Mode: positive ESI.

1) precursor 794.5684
peaks = {79.0577: 79, 81.0733: 104, 83.0886: 68, 85.1040: 78, 86.0993: 234, 91.0564: 112, 93.0717: 96, 95.0887: 121, 119.0870: (67, "C9H11+"), 125.0027: 172, 184.0757: 999, 185.0782: 140, 197.0822: (103, "C10H13O4+"), 606.5518: 78, 651.5347: 137, 653.5505: (172, "C43H73O4+"), 654.5518: 65, 655.5675: (80, "C43H75O4+")}
Ion formula C45H81NO8P+; adduct and structure open. Class: Glycerophospholipids. It comes off at 408 s.

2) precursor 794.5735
peaks = {79.0567: 72, 81.0728: 200, 86.0991: 189, 91.0566: 155, 93.0731: 72, 95.0884: 181, 105.0720: 117, 109.1040: 76, 125.0021: 231, 133.1039: 77, 184.0756: 999, 185.0783: 143, 197.0833: 177, 605.5510: (69, "C39H73O4+"), 651.5370: 162, 653.5515: (269, "C43H73O4+"), 654.5566: 88, 655.5681: (107, "C43H75O4+")}
Ion formula C45H81NO8P+; adduct and structure open. Class: Glycerophospholipids. It comes off at 416 s.

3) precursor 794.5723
peaks = {79.0568: 166, 81.0732: 185, 85.1042: 87, 86.0987: 299, 91.0563: 130, 93.0724: 85, 95.0885: 137, 119.0885: 85, 125.0017: 205, 131.0871: (84, "C10H11+"), 184.0757: 999, 185.0798: 102, 197.0826: (142, "C10H13O4+"), 651.5360: 128, 652.5398: (105, "C39H75NO4P+"), 653.5493: 194, 654.5529: 123, 655.5676: (91, "C43H75O4+")}
Ion formula C45H81NO8P+; adduct and structure open. Class: Glycerophospholipids. It comes off at 409 s.

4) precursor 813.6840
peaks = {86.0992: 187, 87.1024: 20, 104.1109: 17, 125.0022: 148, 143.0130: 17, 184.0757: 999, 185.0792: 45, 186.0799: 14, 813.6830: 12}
Level 3: SM 42:2;O2 | C47H93N2O6P | [M+H]+. It comes off at 415 s.

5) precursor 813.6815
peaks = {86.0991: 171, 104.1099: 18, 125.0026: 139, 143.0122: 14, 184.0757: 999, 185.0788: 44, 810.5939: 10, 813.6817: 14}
Level 3: SM 42:2;O2 | C47H93N2O6P | [M+H]+. It comes off at 414 s.

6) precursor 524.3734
peaks = {81.0734: 25, 86.0990: 865, 95.0933: 28, 98.9872: 103, 100.8589: 30, 104.1092: 254, 125.0022: 461, 143.0107: 36, 151.1458: 23, 184.0759: 999, 185.0801: 72, 258.1208: 28, 381.1971: 27, 387.2192: 25, 387.2885: (42, "C25H39O3+"), 506.3620: (59, "C26H53NO6P+ (loss of H2O)"), 522.3604: 34, 524.3761: (143, "C26H55NO7P+ precursor")}
Ion formula C26H55NO7P+; adduct and structure open. Class: Glycerophospholipids. It comes off at 529 s.

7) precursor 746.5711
peaks = {79.0577: 74, 81.0727: 210, 86.0991: 200, 91.0575: 77, 93.0733: 82, 95.0873: 164, 109.1027: (90, "C8H13+"), 121.1027: (55, "C9H13+"), 125.0022: 154, 184.0762: 999, 185.0790: 71, 308.2950: (62, "C20H38NO+"), 310.3132: (46, "C20H40NO+"), 603.5367: (216, "C39H71O4+"), 604.5401: (119, "C35H75NO4P+"), 605.5485: (281, "C39H73O4+"), 606.5597: (108, "C35H77NO4P+"), 607.5640: 53}
Ion formula C41H81NO8P+; adduct and structure open. Class: Glycerophospholipids. It comes off at 403 s.

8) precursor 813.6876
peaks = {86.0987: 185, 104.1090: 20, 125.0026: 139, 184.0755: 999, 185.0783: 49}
SM 42:2;O2, C47H93N2O6P, [M+H]+; sphingomyelin by its class-specific fragments. Sum composition; the individual chains are not resolved. It comes off at 413 s.

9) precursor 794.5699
peaks = {79.0575: 107, 81.0734: 76, 85.1048: 70, 86.0995: 287, 91.0573: 122, 93.0730: 100, 95.0881: 101, 105.0730: 124, 125.0026: 232, 184.0757: 999, 185.0791: 97, 197.0833: 115, 310.3142: 67, 651.5367: 149, 652.5391: 66, 653.5540: (162, "C43H73O4+"), 654.5551: 79, 655.5656: (99, "C43H75O4+")}
Ion formula C45H81NO8P+; adduct and structure open. Class: Glycerophospholipids. It comes off at 406 s.

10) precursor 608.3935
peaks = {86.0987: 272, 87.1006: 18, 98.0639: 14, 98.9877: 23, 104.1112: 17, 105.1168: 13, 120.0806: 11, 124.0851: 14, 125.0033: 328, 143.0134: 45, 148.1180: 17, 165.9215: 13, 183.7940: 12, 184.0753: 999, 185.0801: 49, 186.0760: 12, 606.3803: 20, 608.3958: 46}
Ion C30H59NO9P+, likely [M+H]+ of C30H58NO9P; structure open. Class: Glycerophospholipids. It comes off at 528 s.

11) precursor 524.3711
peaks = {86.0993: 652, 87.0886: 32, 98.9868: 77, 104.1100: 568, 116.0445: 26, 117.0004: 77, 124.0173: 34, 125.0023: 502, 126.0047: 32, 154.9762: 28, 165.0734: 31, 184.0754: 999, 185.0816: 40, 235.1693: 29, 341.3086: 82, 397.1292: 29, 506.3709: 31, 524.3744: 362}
Ion formula C26H55NO7P+; adduct and structure open. Class: Glycerophospholipids. It comes off at 531 s.

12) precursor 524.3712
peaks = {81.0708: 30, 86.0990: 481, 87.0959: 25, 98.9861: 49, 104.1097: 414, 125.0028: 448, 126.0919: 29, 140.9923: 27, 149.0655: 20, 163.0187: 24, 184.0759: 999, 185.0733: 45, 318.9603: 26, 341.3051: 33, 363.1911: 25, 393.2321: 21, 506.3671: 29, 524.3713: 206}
Ion formula C26H55NO7P+; adduct and structure open. Class: Glycerophospholipids. It comes off at 532 s.

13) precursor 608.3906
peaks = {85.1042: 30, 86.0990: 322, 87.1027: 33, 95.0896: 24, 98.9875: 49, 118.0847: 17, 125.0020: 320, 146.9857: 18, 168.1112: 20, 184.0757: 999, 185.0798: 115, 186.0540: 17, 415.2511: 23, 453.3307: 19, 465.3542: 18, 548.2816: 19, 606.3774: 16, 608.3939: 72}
Ion C30H59NO9P+, likely [M+H]+ of C30H58NO9P; structure open. Class: Glycerophospholipids. It comes off at 525 s.

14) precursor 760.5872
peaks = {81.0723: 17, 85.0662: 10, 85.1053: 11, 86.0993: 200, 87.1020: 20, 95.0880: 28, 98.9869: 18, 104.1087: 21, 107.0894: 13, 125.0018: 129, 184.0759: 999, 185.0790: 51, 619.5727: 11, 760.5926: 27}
Lipid: PC 34:1 (C42H82NO8P, [M+H]+). It comes off at 403 s.

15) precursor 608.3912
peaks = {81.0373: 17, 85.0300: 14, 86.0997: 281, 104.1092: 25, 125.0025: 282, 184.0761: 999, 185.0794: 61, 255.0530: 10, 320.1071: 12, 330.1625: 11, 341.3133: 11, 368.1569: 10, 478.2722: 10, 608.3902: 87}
Ion C30H59NO9P+, likely [M+H]+ of C30H58NO9P; structure open. Class: Glycerophospholipids. It comes off at 529 s.

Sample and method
Instrument: maXis
Run type: blank
Dataset: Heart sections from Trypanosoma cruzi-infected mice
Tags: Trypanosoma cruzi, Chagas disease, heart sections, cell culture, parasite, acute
